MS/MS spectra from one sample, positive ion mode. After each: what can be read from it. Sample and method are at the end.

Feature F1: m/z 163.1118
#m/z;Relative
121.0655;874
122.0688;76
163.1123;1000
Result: Composition C11H15O+; not identified further. It comes off at 680 s.
Peaks: 121.0655 C8H9O+ (loss of C3H6); 163.1123 precursor

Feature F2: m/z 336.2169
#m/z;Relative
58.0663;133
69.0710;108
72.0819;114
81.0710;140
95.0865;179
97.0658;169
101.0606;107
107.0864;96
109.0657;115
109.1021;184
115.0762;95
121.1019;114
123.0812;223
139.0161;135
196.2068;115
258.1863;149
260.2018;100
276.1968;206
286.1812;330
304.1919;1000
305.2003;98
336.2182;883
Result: Composition C19H30NO4+; not identified further. It comes off at 681 s.
Peaks: 58.0663 C3H8N+; 69.0710 C5H9+; 72.0819 C4H10N+; 81.0710 C6H9+; 95.0865 C7H11+; 97.0658 C6H9O+; 101.0606 C5H9O2+; 107.0864 C8H11+; 109.0657 C7H9O+; 109.1021 C8H13+; 115.0762 C6H11O2+; 196.2068 C13H26N+; 258.1863 C17H24NO+ (loss of C2H6O3); 260.2018 C17H26NO+ (loss of C2H4O3); 276.1968 C17H26NO2+ (loss of C2H4O2); 286.1812 C18H24NO2+ (loss of CH6O2); 304.1919 C18H26NO3+ (loss of CH4O); 336.2182 precursor

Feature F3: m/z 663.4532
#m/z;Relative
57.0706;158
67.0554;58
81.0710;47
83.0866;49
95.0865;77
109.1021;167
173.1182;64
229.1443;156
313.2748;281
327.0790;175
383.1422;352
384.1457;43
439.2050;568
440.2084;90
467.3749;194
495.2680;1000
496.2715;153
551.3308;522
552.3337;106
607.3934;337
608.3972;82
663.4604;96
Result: C42H63O4P, [M+H]+: Tris(2,4-di-tert-butylphenyl)phosphate or an isomer (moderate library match). CC(C)(C)c1ccc(OP(=O)(Oc2ccc(C(C)(C)C)cc2C(C)(C)C)Oc2ccc(C(C)(C)C)cc2C(C)(C)C)c(C(C)(C)C)c1. Compound class: Organic acids and derivatives > Organic phosphoric acids and derivatives. It comes off at 681 s.
Peaks: 327.0790 C18H16O4P+; 383.1422 C22H24O4P+; 439.2050 C26H32O4P+; 495.2680 C30H40O4P+; 551.3308 C34H48O4P+; 607.3934 C38H56O4P+ (loss of C4H8); 663.4604 precursor

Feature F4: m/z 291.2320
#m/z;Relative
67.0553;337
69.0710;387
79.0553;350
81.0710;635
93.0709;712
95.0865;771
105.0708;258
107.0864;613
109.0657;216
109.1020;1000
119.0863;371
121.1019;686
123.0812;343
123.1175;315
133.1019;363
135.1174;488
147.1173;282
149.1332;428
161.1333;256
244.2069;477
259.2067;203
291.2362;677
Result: Unknown. It comes off at 684 s.

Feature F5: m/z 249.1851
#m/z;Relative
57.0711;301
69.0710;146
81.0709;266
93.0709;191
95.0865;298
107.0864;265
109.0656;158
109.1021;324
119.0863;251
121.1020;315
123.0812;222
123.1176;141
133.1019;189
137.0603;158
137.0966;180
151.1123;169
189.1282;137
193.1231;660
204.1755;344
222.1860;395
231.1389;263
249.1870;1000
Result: Composition C16H25O2+; not identified further. It comes off at 684 s.
Peaks: 57.0711 C4H9+; 69.0710 C5H9+; 81.0709 C6H9+; 93.0709 C7H9+; 95.0865 C7H11+; 107.0864 C8H11+; 109.0656 C7H9O+; 109.1021 C8H13+; 119.0863 C9H11+; 137.0603 C8H9O2+; 151.1123 C10H15O+ (loss of C6H10O); 189.1282 C13H17O+ (loss of C3H8O); 193.1231 C12H17O2+ (loss of C4H8); 249.1870 precursor

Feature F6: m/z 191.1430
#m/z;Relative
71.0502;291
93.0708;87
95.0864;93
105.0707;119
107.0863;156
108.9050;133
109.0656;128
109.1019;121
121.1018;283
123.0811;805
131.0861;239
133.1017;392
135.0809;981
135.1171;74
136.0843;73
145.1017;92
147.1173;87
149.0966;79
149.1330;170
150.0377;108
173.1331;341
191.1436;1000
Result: Composition C13H19O+; not identified further. It comes off at 688 s.
Structure candidates, most likely first: 4-(2,6,6-trimethylcyclohex-2-en-1-ylidene)but-3-en-2-one, CC(=O)C=C=C1C(C)=CCCC1(C)C as [M+H]+ (0.13); hydroxy-beta-ionone, CC(=O)C=CC1=C(C)CC(O)CC1(C)C as [M+H-H2O]+ (0.06); none of these (0.81)
Peaks: 71.0502 C4H7O+; 93.0708 C7H9+ (loss of C6H10O); 95.0864 C7H11+ (loss of C6H8O); 105.0707 C8H9+ (loss of C5H10O); 107.0863 C8H11+ (loss of C5H8O); 109.0656 C7H9O+ (loss of C6H10); 109.1019 C8H13+ (loss of C5H6O); 131.0861 C10H11+ (loss of C3H8O); 135.0809 C9H11O+ (loss of C4H8); 145.1017 C11H13+ (loss of C2H6O); 147.1173 C11H15+ (loss of C2H4O); 149.0966 C10H13O+ (loss of C3H6); 149.1330 C11H17+ (loss of C2H2O); 173.1331 C13H17+ (loss of H2O); 191.1436 precursor

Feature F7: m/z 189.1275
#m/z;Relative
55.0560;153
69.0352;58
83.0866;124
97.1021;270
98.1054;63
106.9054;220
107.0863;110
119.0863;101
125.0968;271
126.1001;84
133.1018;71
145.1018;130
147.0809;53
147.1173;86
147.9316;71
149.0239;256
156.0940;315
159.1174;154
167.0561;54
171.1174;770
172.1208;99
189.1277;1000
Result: Composition C13H17O+; not identified further. It comes off at 689 s.
Peaks: 83.0866 C6H11+; 97.1021 C7H13+ (loss of C6H4O); 107.0863 C8H11+ (loss of C5H6O); 119.0863 C9H11+ (loss of C4H6O); 145.1018 C11H13+ (loss of C2H4O); 147.0809 C10H11O+ (loss of C3H6); 147.1173 C11H15+ (loss of C2H2O); 156.0940 C12H12+•; 159.1174 C12H15+ (loss of CH2O); 171.1174 C13H15+ (loss of H2O); 189.1277 precursor

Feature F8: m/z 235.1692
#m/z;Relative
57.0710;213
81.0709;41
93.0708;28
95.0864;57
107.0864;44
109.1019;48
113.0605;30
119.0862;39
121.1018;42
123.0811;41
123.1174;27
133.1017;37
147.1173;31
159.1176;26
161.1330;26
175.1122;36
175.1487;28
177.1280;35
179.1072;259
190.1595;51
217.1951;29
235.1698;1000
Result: C15H23O2+; most likely C15H22O2 as [M+H]+. No structure assigned. It comes off at 690 s.
Structure candidates for C15H22O2 [M+H]+, most likely first: 3,5-Ditert-butyl-4-hydroxybenzaldehyde, CC(C)(C)c1cc(C=O)cc(C(C)(C)C)c1O (0.11); 3,5-Di-tert-butylsalicylaldehyde, CC(C)(C)c1cc(C=O)c(O)c(C(C)(C)C)c1 (0.11); 3,5-Di-tert-butylbenzoic acid, CC(C)(C)c1cc(C(=O)O)cc(C(C)(C)C)c1 (0.04); none of these (0.74)
Peaks: 57.0710 C4H9+; 81.0709 C6H9+; 93.0708 C7H9+; 95.0864 C7H11+; 107.0864 C8H11+; 109.1019 C8H13+; 113.0605 C6H9O2+; 119.0862 C9H11+; 147.1173 C11H15+ (loss of C4H8O2); 159.1176 C12H15+ (loss of C3H8O2); 161.1330 C12H17+ (loss of C3H6O2); 175.1122 C12H15O+ (loss of C3H8O); 175.1487 C13H19+ (loss of C2H4O2); 177.1280 C12H17O+ (loss of C3H6O); 179.1072 C11H15O2+ (loss of C4H8); 235.1698 precursor

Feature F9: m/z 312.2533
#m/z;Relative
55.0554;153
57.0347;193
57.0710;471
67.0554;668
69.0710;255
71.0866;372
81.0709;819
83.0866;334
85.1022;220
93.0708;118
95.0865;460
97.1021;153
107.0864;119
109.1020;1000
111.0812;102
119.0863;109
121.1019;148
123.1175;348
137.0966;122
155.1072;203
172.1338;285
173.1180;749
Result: Composition C18H34NO3+; not identified further. It comes off at 693 s.
Peaks: 55.0554 C4H7+; 57.0347 C3H5O+; 57.0710 C4H9+; 67.0554 C5H7+; 69.0710 C5H9+; 71.0866 C5H11+; 81.0709 C6H9+; 83.0866 C6H11+; 85.1022 C6H13+; 93.0708 C7H9+; 95.0865 C7H11+; 97.1021 C7H13+; 107.0864 C8H11+; 109.1020 C8H13+; 111.0812 C7H11O+; 119.0863 C9H11+; 155.1072 C9H15O2+; 172.1338 C9H18NO2+; 173.1180 C9H17O3+

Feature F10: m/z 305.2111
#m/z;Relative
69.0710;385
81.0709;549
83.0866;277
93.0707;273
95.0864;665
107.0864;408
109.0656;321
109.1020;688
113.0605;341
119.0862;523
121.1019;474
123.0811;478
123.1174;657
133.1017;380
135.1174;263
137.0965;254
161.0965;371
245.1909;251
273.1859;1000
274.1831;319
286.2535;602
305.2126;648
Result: Composition C19H29O3+; not identified further. It comes off at 694 s.
Peaks: 69.0710 C5H9+; 81.0709 C6H9+; 83.0866 C6H11+; 93.0707 C7H9+; 95.0864 C7H11+; 107.0864 C8H11+; 109.0656 C7H9O+; 109.1020 C8H13+; 113.0605 C6H9O2+; 119.0862 C9H11+; 161.0965 C11H13O+; 245.1909 C17H25O+ (loss of C2H4O2); 273.1859 C18H25O2+ (loss of CH4O); 305.2126 precursor

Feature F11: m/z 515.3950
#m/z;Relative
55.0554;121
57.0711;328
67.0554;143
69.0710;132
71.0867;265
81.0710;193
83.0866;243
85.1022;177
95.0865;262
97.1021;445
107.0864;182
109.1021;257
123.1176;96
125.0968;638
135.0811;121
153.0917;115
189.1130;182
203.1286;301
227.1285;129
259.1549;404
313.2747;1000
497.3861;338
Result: C29H55O7+; most likely C29H54O7 as [M+H]+. No structure assigned. Likely class: Glycerolipids. It comes off at 697 s.
Structure candidates for C29H54O7 [M+H]+, most likely first: CCCCCCCCCCCCCCCC(=O)OCC(CO)OC(=O)CCCCCCCC(=O)OC (in silico) (0.06); CCCCCCCCCCCCCCCC(=O)OC(CO)COC(=O)CCCCCCCC(=O)OC (in silico) (0.05); none of these (0.89)
Peaks: 55.0554 C4H7+; 57.0711 C4H9+; 67.0554 C5H7+; 69.0710 C5H9+; 71.0867 C5H11+; 81.0710 C6H9+; 83.0866 C6H11+; 85.1022 C6H13+; 95.0865 C7H11+; 97.1021 C7H13+; 107.0864 C8H11+; 109.1021 C8H13+; 135.0811 C9H11O+; 153.0917 C9H13O2+; 189.1130 C9H17O4+; 203.1286 C10H19O4+; 227.1285 C12H19O4+; 259.1549 C13H23O5+; 313.2747 C19H37O3+; 497.3861 C29H53O6+ (loss of H2O)

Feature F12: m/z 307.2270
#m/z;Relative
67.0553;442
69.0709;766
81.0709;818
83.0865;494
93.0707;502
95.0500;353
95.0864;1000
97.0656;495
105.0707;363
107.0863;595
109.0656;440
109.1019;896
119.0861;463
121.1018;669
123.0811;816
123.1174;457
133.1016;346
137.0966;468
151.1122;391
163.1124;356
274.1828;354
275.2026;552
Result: Unassigned. It comes off at 698 s.

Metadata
Source given for the study: environmental samples
Preparation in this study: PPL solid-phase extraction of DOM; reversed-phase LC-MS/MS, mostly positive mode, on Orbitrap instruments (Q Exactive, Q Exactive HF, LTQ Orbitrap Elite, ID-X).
Material: algae extract
Method: laboratory 12
Extract: PPL solid-phase extraction
Dataset: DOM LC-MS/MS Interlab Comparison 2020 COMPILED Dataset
